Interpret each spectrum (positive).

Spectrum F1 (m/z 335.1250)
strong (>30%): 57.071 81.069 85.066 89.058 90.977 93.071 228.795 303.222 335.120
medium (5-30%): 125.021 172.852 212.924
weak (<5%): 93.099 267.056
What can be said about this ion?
Unknown.

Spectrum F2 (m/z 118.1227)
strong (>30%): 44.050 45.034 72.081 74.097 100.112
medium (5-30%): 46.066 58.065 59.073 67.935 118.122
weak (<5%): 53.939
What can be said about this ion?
Level 2: N,N-Diethylethanolamine | C6H15NO | [M+H]+ | CCN(CC)CCO. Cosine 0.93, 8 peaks.
Assigned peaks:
  44.050 = C2H6N+ (C4H10O lost)
  45.034 = C2H5O+ (C4H11N lost)
  46.066 = C2H8N+ (C4H8O lost)
  58.065 = C3H8N+ (C3H8O lost)
  72.081 = C4H10N+ (C2H6O lost)
  74.097 = C4H12N+ (C2H4O lost)
  100.112 = C6H14N+ (H2O lost)
  118.122 = precursor

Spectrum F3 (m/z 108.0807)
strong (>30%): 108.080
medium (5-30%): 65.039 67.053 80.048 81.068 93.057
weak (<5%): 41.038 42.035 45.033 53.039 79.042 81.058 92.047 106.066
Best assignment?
The ion is C7H10N+. Likely class: Pyridines and derivatives.
Assigned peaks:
  41.038 = C3H5+ (C4H5N lost)
  53.039 = C4H5+ (C3H5N lost)
  65.039 = C5H5+ (C2H5N lost)
  67.053 = C5H7+ (C2H3N lost)
  79.042 = C5H5N+•
  93.057 = C6H7N+•
  108.080 = precursor

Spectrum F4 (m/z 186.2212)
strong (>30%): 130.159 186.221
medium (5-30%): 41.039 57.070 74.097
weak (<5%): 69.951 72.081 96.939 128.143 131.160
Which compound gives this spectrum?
Putatively Tributylamine (C12H27N, [M+H]+): C(CC)CN(CCCC)CCCC. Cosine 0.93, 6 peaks.
Assigned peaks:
  57.070 = C4H9+ (C8H19N lost)
  72.081 = C4H10N+ (C8H18 lost)
  74.097 = C4H12N+ (C8H16 lost)
  128.143 = C8H18N+ (C4H10 lost)
  130.159 = C8H20N+ (C4H8 lost)
  186.221 = precursor

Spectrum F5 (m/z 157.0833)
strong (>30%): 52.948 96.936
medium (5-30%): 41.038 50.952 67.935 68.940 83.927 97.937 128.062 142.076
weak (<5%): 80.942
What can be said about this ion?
No confident match or formula.

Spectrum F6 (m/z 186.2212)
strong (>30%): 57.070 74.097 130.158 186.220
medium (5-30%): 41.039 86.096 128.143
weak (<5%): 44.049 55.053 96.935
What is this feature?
The ion is C12H28N+. Likely class: Organonitrogen compounds.
Assigned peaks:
  41.039 = C3H5+ (C9H23N lost)
  44.049 = C2H6N+ (C10H22 lost)
  57.070 = C4H9+ (C8H19N lost)
  74.097 = C4H12N+ (C8H16 lost)
  86.096 = C5H12N+ (C7H16 lost)
  128.143 = C8H18N+ (C4H10 lost)
  130.158 = C8H20N+ (C4H8 lost)
  186.220 = precursor

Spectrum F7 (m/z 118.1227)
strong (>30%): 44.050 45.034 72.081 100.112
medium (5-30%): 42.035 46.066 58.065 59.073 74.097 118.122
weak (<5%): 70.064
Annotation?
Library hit: N,N-Diethylethanolamine; C6H15NO; [M+H]+; CCN(CC)CCO. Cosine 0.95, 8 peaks.
Assigned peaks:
  44.050 = C2H6N+ (C4H10O lost)
  45.034 = C2H5O+ (C4H11N lost)
  46.066 = C2H8N+ (C4H8O lost)
  58.065 = C3H8N+ (C3H8O lost)
  70.064 = C4H8N+ (C2H8O lost)
  72.081 = C4H10N+ (C2H6O lost)
  74.097 = C4H12N+ (C2H4O lost)
  100.112 = C6H14N+ (H2O lost)
  118.122 = precursor

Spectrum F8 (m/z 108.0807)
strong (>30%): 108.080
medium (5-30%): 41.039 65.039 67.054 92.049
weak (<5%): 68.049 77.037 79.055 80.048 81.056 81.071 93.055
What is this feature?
[M+H]+, C7H9N, Cc1cccc(C)n1, 2,6-Dimethylpyridine [level 2]. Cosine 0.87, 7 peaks.
Assigned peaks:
  41.039 = C3H5+ (C4H5N lost)
  65.039 = C5H5+ (C2H5N lost)
  67.054 = C5H7+ (C2H3N lost)
  80.048 = C5H6N+ (C2H4 lost)
  92.049 = C6H6N+ (CH4 lost)
  108.080 = precursor

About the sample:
Species: Homo sapiens
MS platform: 6545 Q-TOF LC/MS
Study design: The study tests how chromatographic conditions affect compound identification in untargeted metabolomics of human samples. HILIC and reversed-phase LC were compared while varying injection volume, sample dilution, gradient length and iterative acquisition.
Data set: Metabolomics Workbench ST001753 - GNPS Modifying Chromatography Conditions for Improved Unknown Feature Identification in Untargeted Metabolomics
